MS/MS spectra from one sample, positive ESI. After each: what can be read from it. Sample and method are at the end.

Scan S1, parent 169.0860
> 109.0648 100 [C7H9O+ loss of C2H4O2]
> 169.0858 52 [precursor]
> 123.0804 47 [C8H11O+ loss of CH2O2]
> 81.0699 26 [C6H9+ loss of C3H4O3]
> 113.9637 18
> 163.9773 17
> 111.0441 15 [C6H7O2+ loss of C3H6O]
> 131.9745 11
> 145.9901 10
> 95.0857 9 [C7H11+ loss of C2H2O3]
> 127.0755 9 [C7H11O2+ loss of C2H2O]
> 141.0914 9 [C8H13O2+ loss of CO]
> 151.0755 9 [C9H11O2+ loss of H2O]
> 84.9597 8
> 123.1169 8
> 137.0601 7 [C8H9O2+ loss of CH4O]
> 127.9795 7
> 43.0179 7 [C2H3O+]
Call: Ion C9H13O3+, likely [M+H]+ of C9H12O3; structure open. Estimated probability 0.79. RT 43 s.
Structure candidates for C9H12O3 [M+H]+, most likely first: 13% 3-methyl-2-(3-oxobutyl)-2H-furan-5-one, CC(=O)CCC1OC(=O)C=C1C; 13% 3,5-dimethyl-5-(2-oxopropyl)furan-2-one, CC(=O)CC1(C)C=C(C)C(=O)O1; 5% CC(=O)CCC1=C(C)COC1=O (in silico); 69% something else

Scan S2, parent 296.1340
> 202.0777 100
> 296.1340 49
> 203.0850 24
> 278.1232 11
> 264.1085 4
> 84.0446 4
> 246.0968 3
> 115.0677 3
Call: Unknown. RT 39 s.

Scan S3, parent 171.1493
> 171.1492 100 [precursor]
> 89.0709 36 [C3H9N2O+ loss of C6H10]
> 72.0444 15 [C3H6NO+ loss of C6H13N]
> 46.0651 11 [C2H8N+]
> 83.0856 10 [C6H11+ loss of C3H8N2O]
> 147.9452 7
> 111.0441 6
> 125.0962 6 [C8H13O+ loss of CH6N2]
> 153.0910 5
> 148.0185 4
> 88.9524 4
> 107.0854 4 [C8H11+ loss of CH8N2O]
> 153.0547 3
> 111.0805 3 [C7H11O+ loss of C2H8N2]
> 55.0542 3 [C4H7+]
> 129.9343 3
> 143.0851 2
> 69.0699 2 [C5H9+]
Call: Ion C9H19N2O+, likely [M+H]+ of C9H18N2O; structure open. Estimated probability 0.98. RT 20 s.
Structure candidates for C9H18N2O [M+H]+, most likely first: 45% 3-Cyclohexyl-1,1-dimethylurea, CN(C)C(=O)NC1CCCCC1; 55% something else

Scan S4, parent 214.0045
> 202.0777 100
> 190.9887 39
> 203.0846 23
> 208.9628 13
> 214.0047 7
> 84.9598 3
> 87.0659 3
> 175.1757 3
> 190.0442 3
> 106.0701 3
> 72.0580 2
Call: Unknown. RT 30 s.

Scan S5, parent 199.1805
> 74.0964 100 [C4H12N+]
> 199.1806 92 [precursor]
> 100.0756 35 [C5H10NO+ loss of C6H13N]
> 139.0754 11
> 125.0025 9
> 83.0855 7 [C6H11+]
> 181.0861 7
> 93.0697 7 [C7H9+]
> 158.0031 6
> 167.0705 6
> 176.0137 6
> 181.1227 6
> 135.1167 5 [C10H15+ loss of CH8N2O]
> 135.0808 5
> 121.1013 4 [C9H13+ loss of C2H10N2O]
> 111.0804 4
> 95.0854 4
> 97.0648 3
Call: Ion C11H23N2O+, likely [M+H]+ of C11H22N2O; structure open. Likely class: Organic carbonic acids and derivatives. Estimated probability 0.94. RT 21 s.
Structure candidates for C11H22N2O [M+H]+, most likely first: 24% 3-cyclohexyl-1,1-diethylurea, CCN(CC)C(=O)NC1CCCCC1; 6% 3-(cyclopentylmethyl)-1,1-diethylurea, CCN(CC)C(=O)NCC1CCCC1; 70% something else

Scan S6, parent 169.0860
> 109.0649 100 [C7H9O+ loss of C2H4O2]
> 169.0862 60 [precursor]
> 123.0806 46 [C8H11O+ loss of CH2O2]
> 81.0701 25 [C6H9+ loss of C3H4O3]
> 141.0910 14 [C8H13O2+ loss of CO]
> 151.0754 11 [C9H11O2+ loss of H2O]
> 127.0758 10 [C7H11O2+ loss of C2H2O]
> 137.0602 9 [C8H9O2+ loss of CH4O]
> 123.1171 9
> 95.0857 9 [C7H11+ loss of C2H2O3]
> 111.0443 8 [C6H7O2+ loss of C3H6O]
> 99.0806 8 [C6H11O+ loss of C3H2O2]
> 43.0178 6
> 145.9829 6
> 111.0918 6
> 127.9723 6
> 95.0494 5 [C6H7O+ loss of C3H6O2]
> 109.1016 5
Call: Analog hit: Vanylglycol | COc1cc(C(O)CO)ccc1O | [M+H-H2O]+ | delta +2.0157 | +H2. Ion formula C9H13O3+. The scaffold is a hypothesis. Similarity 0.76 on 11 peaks. RT 8 s.

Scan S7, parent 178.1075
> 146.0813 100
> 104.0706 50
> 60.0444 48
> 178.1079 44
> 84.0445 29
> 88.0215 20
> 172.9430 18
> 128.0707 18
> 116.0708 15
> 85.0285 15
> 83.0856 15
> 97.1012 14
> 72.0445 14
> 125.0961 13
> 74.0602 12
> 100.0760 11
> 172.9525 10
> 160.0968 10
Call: Unknown. RT 53 s.

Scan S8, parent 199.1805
> 74.0964 100 [C4H12N+]
> 199.1805 83 [precursor]
> 100.0757 26 [C5H10NO+ loss of C6H13N]
> 139.0752 9
> 167.0702 9
> 158.0028 7
> 83.0855 6 [C6H11+]
> 125.0024 6
> 93.0699 6 [C7H9+]
> 121.1011 6 [C9H13+ loss of C2H10N2O]
> 181.0858 5
> 181.1216 5
> 69.0698 5 [C5H9+]
> 163.0749 4
> 97.0647 4
> 111.0806 3
> 81.0697 3
> 139.1119 3
Call: Ion C11H23N2O+, likely [M+H]+ of C11H22N2O; structure open. Likely class: Organic carbonic acids and derivatives. Estimated probability 0.94. RT 9 s.
Structure candidates for C11H22N2O [M+H]+, most likely first: 24% 3-cyclohexyl-1,1-diethylurea, CCN(CC)C(=O)NC1CCCCC1; 6% 3-(cyclopentylmethyl)-1,1-diethylurea, CCN(CC)C(=O)NCC1CCCC1; 70% something else

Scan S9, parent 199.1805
> 74.0964 100 [C4H12N+]
> 199.1805 90 [precursor]
> 100.0756 34 [C5H10NO+ loss of C6H13N]
> 139.0754 14
> 167.0706 12
> 125.0026 10
> 107.0856 7 [C8H11+ loss of C3H12N2O]
> 93.0700 7 [C7H9+]
> 135.0809 6
> 163.0757 6
> 176.0140 6
> 83.0857 6 [C6H11+]
> 121.1016 5 [C9H13+ loss of C2H10N2O]
> 163.1124 5
> 149.0598 5
> 97.0649 5 [C6H9O+]
> 181.0861 5
> 158.0032 5
Call: Ion C11H23N2O+, likely [M+H]+ of C11H22N2O; structure open. Likely class: Organic carbonic acids and derivatives. Estimated probability 0.93. RT 48 s.
Structure candidates for C11H22N2O [M+H]+, most likely first: 24% 3-cyclohexyl-1,1-diethylurea, CCN(CC)C(=O)NC1CCCCC1; 6% 3-(cyclopentylmethyl)-1,1-diethylurea, CCN(CC)C(=O)NCC1CCCC1; 70% something else

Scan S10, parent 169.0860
> 109.0647 100 [C7H9O+ loss of C2H4O2]
> 169.0860 52 [precursor]
> 123.0805 36 [C8H11O+ loss of CH2O2]
> 81.0698 27 [C6H9+ loss of C3H4O3]
> 111.0441 14 [C6H7O2+ loss of C3H6O]
> 141.0913 12 [C8H13O2+ loss of CO]
> 151.0752 11 [C9H11O2+ loss of H2O]
> 137.0600 9 [C8H9O2+ loss of CH4O]
> 123.1168 8
> 127.0755 8 [C7H11O2+ loss of C2H2O]
> 95.0491 8 [C6H7O+ loss of C3H6O2]
> 95.0856 7 [C7H11+ loss of C2H2O3]
> 109.1013 7
> 111.0915 6
> 43.0178 6
> 84.0808 5
> 127.9723 4
> 151.1116 4
Call: Level 3: related to the [M+H-H2O]+ ion of Vanylglycol, COc1cc(C(O)CO)ccc1O, with +H2 (+2.0157 Da). That gives C9H13O3+. The scaffold is a hypothesis. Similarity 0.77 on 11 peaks. RT 14 s.

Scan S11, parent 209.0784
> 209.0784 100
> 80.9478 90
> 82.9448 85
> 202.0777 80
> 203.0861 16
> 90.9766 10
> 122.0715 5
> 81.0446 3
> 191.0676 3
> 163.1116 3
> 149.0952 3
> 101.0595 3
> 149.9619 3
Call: No annotation. RT 32 s.

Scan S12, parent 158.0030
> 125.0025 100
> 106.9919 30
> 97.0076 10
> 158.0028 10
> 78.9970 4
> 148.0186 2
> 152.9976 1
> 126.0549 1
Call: No confident match or formula. RT 58 s.

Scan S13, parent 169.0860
> 109.0647 100 [C7H9O+ loss of C2H4O2]
> 169.0859 54 [precursor]
> 123.0804 41 [C8H11O+ loss of CH2O2]
> 81.0698 28 [C6H9+ loss of C3H4O3]
> 111.0442 12 [C6H7O2+ loss of C3H6O]
> 151.0755 10 [C9H11O2+ loss of H2O]
> 141.0912 9 [C8H13O2+ loss of CO]
> 127.0753 9 [C7H11O2+ loss of C2H2O]
> 95.0857 8 [C7H11+ loss of C2H2O3]
> 137.0600 7 [C8H9O2+ loss of CH4O]
> 123.1169 7
> 84.9597 6
> 43.0178 5
> 95.0491 5 [C6H7O+ loss of C3H6O2]
> 163.9771 4
> 71.0493 4
> 151.1121 4
> 99.0808 3 [C6H11O+ loss of C3H2O2]
Call: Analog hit: Vanylglycol | COc1cc(C(O)CO)ccc1O | [M+H-H2O]+ | delta +2.0157 | +H2. Ion formula C9H13O3+. Most simply two more hydrogens (a reduced form), position undetermined. The link is tentative. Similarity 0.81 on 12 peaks. RT 49 s.

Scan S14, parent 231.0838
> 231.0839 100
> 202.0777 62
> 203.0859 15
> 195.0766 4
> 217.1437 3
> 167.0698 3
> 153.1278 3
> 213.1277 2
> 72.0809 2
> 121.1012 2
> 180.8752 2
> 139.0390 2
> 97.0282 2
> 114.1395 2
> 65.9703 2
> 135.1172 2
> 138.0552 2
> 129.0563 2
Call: No annotation. RT 42 s.

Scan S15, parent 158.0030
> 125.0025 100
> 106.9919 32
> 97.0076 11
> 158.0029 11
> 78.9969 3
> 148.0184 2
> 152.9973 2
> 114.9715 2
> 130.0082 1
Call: No annotation. RT 19 s.

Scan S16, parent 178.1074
> 146.0812 100 [C6H12NO3+ loss of CH4O]
> 178.1073 51 [precursor]
> 104.0705 32 [C4H10NO2+ loss of C3H6O2]
> 60.0444 25 [C2H6NO+]
> 72.0444 23 [C3H6NO+]
> 84.0444 21 [C4H6NO+ loss of C3H10O3]
> 97.1012 20
> 119.0491 19
> 88.0215 19
> 128.0706 17 [C6H10NO2+ loss of CH6O2]
> 83.0855 14 [C6H11+ loss of CH5NO4]
> 172.9424 14
> 118.0500 14 [C4H8NO3+ loss of C3H8O]
> 160.0968 13 [C7H14NO3+ loss of H2O]
> 74.0600 12 [C3H8NO+]
> 86.0598 10 [C4H8NO+ loss of C3H8O3]
> 85.0285 9 [C4H5O2+ loss of C3H11NO2]
> 100.0757 9 [C5H10NO+ loss of C2H6O3]
Call: Ion C7H16NO4+, likely [M+H]+ of C7H15NO4; structure open. Estimated probability 0.85. RT 39 s.

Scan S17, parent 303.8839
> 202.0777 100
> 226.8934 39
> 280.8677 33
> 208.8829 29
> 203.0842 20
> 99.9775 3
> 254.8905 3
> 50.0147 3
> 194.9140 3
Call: No annotation. RT 18 s.

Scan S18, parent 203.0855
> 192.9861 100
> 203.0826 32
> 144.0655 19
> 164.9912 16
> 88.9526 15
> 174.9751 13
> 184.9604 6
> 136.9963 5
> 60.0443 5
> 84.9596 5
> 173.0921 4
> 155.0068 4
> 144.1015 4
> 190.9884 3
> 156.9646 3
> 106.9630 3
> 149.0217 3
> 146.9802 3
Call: Unknown. RT 30 s.

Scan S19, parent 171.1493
> 171.1492 100 [precursor]
> 89.0709 33 [C3H9N2O+ loss of C6H10]
> 46.0651 15 [C2H8N+]
> 72.0444 15 [C3H6NO+ loss of C6H13N]
> 83.0855 9 [C6H11+ loss of C3H8N2O]
> 147.9449 7
> 111.0441 6
> 111.0804 6 [C7H11O+ loss of C2H8N2]
> 88.9526 5
> 129.9344 4
> 125.0961 4 [C8H13O+ loss of CH6N2]
> 153.0909 4
> 93.0700 3 [C7H9+ loss of C2H10N2O]
> 107.0856 3 [C8H11+ loss of CH8N2O]
> 148.0184 3
> 97.0647 3 [C6H9O+ loss of C3H10N2]
> 55.0542 3 [C4H7+]
> 148.9766 2
Call: Ion C9H19N2O+, likely [M+H]+ of C9H18N2O; structure open. Estimated probability 0.98. RT 13 s.
Structure candidates for C9H18N2O [M+H]+, most likely first: 44% 3-Cyclohexyl-1,1-dimethylurea, CN(C)C(=O)NC1CCCCC1; 56% something else

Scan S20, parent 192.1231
> 192.1233 100 [precursor]
> 160.0969 86 [C7H14NO3+ loss of CH4O]
> 118.0863 63 [C5H12NO2+ loss of C3H6O2]
> 74.0600 34 [C3H8NO+]
> 186.9585 30
> 84.0444 20 [C4H6NO+]
> 133.0650 16
> 174.1126 15 [C8H16NO3+ loss of H2O]
> 128.0709 15 [C6H10NO2+ loss of C2H8O2]
> 98.0601 14 [C5H8NO+ loss of C3H10O3]
> 142.0864 14 [C7H12NO2+ loss of CH6O2]
> 119.0492 11
> 132.0656 9 [C5H10NO3+ loss of C3H8O]
> 114.0552 9 [C5H8NO2+ loss of C3H10O2]
> 86.0600 9 [C4H8NO+]
> 102.0550 8 [C4H8NO2+ loss of C4H10O2]
> 168.9480 8
> 168.9618 8
Call: Ion formula C8H18NO4+; adduct and structure open. Estimated probability 1.00. RT 40 s.

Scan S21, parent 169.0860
> 109.0648 100 [C7H9O+ loss of C2H4O2]
> 169.0859 54 [precursor]
> 123.0804 42 [C8H11O+ loss of CH2O2]
> 81.0699 25 [C6H9+ loss of C3H4O3]
> 127.0755 12 [C7H11O2+ loss of C2H2O]
> 123.1169 12
> 151.0755 11 [C9H11O2+ loss of H2O]
> 141.0913 11 [C8H13O2+ loss of CO]
> 137.0598 9 [C8H9O2+ loss of CH4O]
> 111.0440 9 [C6H7O2+ loss of C3H6O]
> 109.1012 9
> 95.0856 8 [C7H11+ loss of C2H2O3]
> 95.0493 7 [C6H7O+ loss of C3H6O2]
> 111.0917 7
> 84.0808 6
> 43.0179 5
> 91.0541 4 [C7H7+ loss of C2H6O3]
> 105.0694 3
Call: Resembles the [M+H-H2O]+ spectrum of Vanylglycol (COc1cc(C(O)CO)ccc1O, m/z 167.0703); the precursor differs by +H2. That gives C9H13O3+. The link is tentative. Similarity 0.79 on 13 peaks. RT 20 s.

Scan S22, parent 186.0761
> 138.0550 100 [C7H8NO2+ loss of CH4O2]
> 186.0763 68 [precursor]
> 144.0655 62 [C6H10NO3+ loss of C2H2O]
> 126.0549 43 [C6H8NO2+ loss of C2H4O2]
> 168.0656 31 [C8H10NO3+ loss of H2O]
> 98.0600 17 [C5H8NO+ loss of C3H4O3]
> 127.0390 7 [C6H7O3+ loss of C2H5NO]
> 96.0443 7 [C5H6NO+ loss of C3H6O3]
> 97.0285 6 [C5H5O2+ loss of C3H7NO2]
> 84.0444 6 [C4H6NO+]
> 60.0444 5 [C2H6NO+]
> 109.0284 5 [C6H5O2+ loss of C2H7NO2]
> 140.0709 3
> 108.0444 3
> 168.1020 3
> 81.0336 3
> 156.0652 2
> 80.0495 2
Call: Ion formula C8H12NO4+; adduct and structure open. Likely class: Organooxygen compounds. Possibly formed in the source. Estimated probability 1.00. RT 39 s.

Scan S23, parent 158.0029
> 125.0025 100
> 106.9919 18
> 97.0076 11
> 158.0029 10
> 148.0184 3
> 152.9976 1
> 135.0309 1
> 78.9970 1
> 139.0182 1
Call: Not annotated. RT 46 s.

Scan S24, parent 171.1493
> 171.1491 100 [precursor]
> 89.0709 36 [C3H9N2O+ loss of C6H10]
> 112.9762 16
> 72.0444 14 [C3H6NO+ loss of C6H13N]
> 83.0855 12 [C6H11+ loss of C3H8N2O]
> 46.0651 11 [C2H8N+]
> 111.0804 10 [C7H11O+ loss of C2H8N2]
> 153.0908 6
> 111.0439 6
> 69.0698 5 [C5H9+]
> 89.9601 4
> 147.9448 4
> 55.0542 4 [C4H7+]
> 125.0961 4 [C8H13O+ loss of CH6N2]
> 148.0184 3
> 106.9631 3
> 135.0801 3
> 117.9552 3
Call: Ion C9H19N2O+, likely [M+H]+ of C9H18N2O; structure open. Estimated probability 0.94. RT 48 s.

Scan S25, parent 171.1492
> 171.1491 100 [precursor]
> 89.0709 35 [C3H9N2O+ loss of C6H10]
> 72.0443 20 [C3H6NO+ loss of C6H13N]
> 46.0651 14 [C2H8N+]
> 83.0855 14 [C6H11+ loss of C3H8N2O]
> 153.0908 6
> 111.0802 6 [C7H11O+ loss of C2H8N2]
> 111.0440 6
> 147.9450 5
> 97.1011 4 [C7H13+ loss of C2H6N2O]
> 57.0334 4 [C3H5O+]
> 153.0544 3
> 125.0961 3 [C8H13O+ loss of CH6N2]
> 55.0541 3 [C4H7+]
> 125.0600 3
> 107.0855 3 [C8H11+ loss of CH8N2O]
> 69.0698 3 [C5H9+]
> 97.0648 2 [C6H9O+ loss of C3H10N2]
Call: Ion C9H19N2O+, likely [M+H]+ of C9H18N2O; structure open. Estimated probability 0.96. RT 34 s.
Structure candidates for C9H18N2O [M+H]+, most likely first: 44% 3-Cyclohexyl-1,1-dimethylurea, CN(C)C(=O)NC1CCCCC1; 56% something else

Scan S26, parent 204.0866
> 138.0550 100 [C7H8NO2+ loss of CH6O3]
> 126.0550 72 [C6H8NO2+ loss of C2H6O3]
> 144.0656 43 [C6H10NO3+ loss of C2H4O2]
> 204.0869 30 [precursor]
> 168.0656 25 [C8H10NO3+ loss of 2 H2O]
> 202.0777 24
> 84.0444 20 [C4H6NO+]
> 186.0762 18 [C8H12NO4+ loss of H2O]
> 98.0600 10 [C5H8NO+]
> 96.0444 8 [C5H6NO+]
> 127.0390 6 [C6H7O3+ loss of C2H7NO2]
> 97.0284 5 [C5H5O2+]
> 60.0444 5 [C2H6NO+]
> 109.0285 3
> 162.0765 3
> 99.0441 2
> 114.0549 2
> 69.0335 2
Call: Ion formula C8H14NO5+; adduct and structure open. Likely class: Organooxygen compounds. Possibly formed in the source. Estimated probability 1.00. RT 53 s.

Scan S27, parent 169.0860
> 109.0647 100 [C7H9O+ loss of C2H4O2]
> 169.0861 63 [precursor]
> 123.0805 52 [C8H11O+ loss of CH2O2]
> 81.0699 26 [C6H9+ loss of C3H4O3]
> 139.0583 19
> 141.0549 15 [C7H9O3+ loss of C2H4]
> 111.0442 14 [C6H7O2+ loss of C3H6O]
> 123.1168 13
> 151.0755 12 [C9H11O2+ loss of H2O]
> 137.0235 11
> 141.0911 10 [C8H13O2+ loss of CO]
> 137.0599 10 [C8H9O2+ loss of CH4O]
> 127.0755 10 [C7H11O2+ loss of C2H2O]
> 109.0283 8 [C6H5O2+ loss of C3H8O]
> 95.0856 8 [C7H11+ loss of C2H2O3]
> 126.0256 7
> 43.0178 7 [C2H3O+]
> 95.0492 7 [C6H7O+ loss of C3H6O2]
Call: Ion C9H13O3+, likely [M+H]+ of C9H12O3; structure open. Estimated probability 0.80. RT 55 s.
Structure candidates for C9H12O3 [M+H]+, most likely first: 27% 3-methyl-2-(3-oxobutyl)-2H-furan-5-one, CC(=O)CCC1OC(=O)C=C1C; 14% 3,5-dimethyl-5-(2-oxopropyl)furan-2-one, CC(=O)CC1(C)C=C(C)C(=O)O1; 5% CC(=O)CCC1=C(C)COC1=O (in silico); 54% something else

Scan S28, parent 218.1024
> 138.0551 100 [C7H8NO2+ loss of C2H8O3]
> 202.0777 71
> 126.0550 41 [C6H8NO2+ loss of C3H8O3]
> 168.0657 37 [C8H10NO3+ loss of CH6O2]
> 218.1031 32 [precursor]
> 84.0444 16 [C4H6NO+]
> 203.0840 16
> 98.0601 14 [C5H8NO+]
> 158.0810 14 [C7H12NO3+ loss of C2H4O2]
> 200.0918 13 [C9H14NO4+ loss of H2O]
> 140.0708 9 [C7H10NO2+ loss of C2H6O3]
> 96.0445 7 [C5H6NO+]
> 60.0444 5 [C2H6NO+]
> 97.0285 5 [C5H5O2+]
> 186.0763 5 [C8H12NO4+ loss of CH4O]
> 85.0285 5 [C4H5O2+]
> 172.0968 4 [C8H14NO3+ loss of CH2O2]
> 141.0548 4
Call: Ion formula C9H16NO5+; adduct and structure open. Possibly formed in the source. Estimated probability 1.00. RT 58 s.

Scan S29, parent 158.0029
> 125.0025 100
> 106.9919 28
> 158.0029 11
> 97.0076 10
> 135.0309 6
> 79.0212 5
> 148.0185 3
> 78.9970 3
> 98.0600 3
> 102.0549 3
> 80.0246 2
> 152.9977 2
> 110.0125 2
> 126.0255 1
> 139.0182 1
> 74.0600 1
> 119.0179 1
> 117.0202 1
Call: No annotation. RT 40 s.

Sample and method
Listed for the study as a whole: Synechococcus, environmental samples
Mass spectrometer: Orbitrap Exploris 480
Sample metadata: method: Pos mode, MS2, Orbitrap Exploris 480, C18; material: marine DOM extract only
Dataset: DOM Interlab Ring Trial LCMS - Lab 26
Keywords: LCMS, DOM, Algal, Interlab
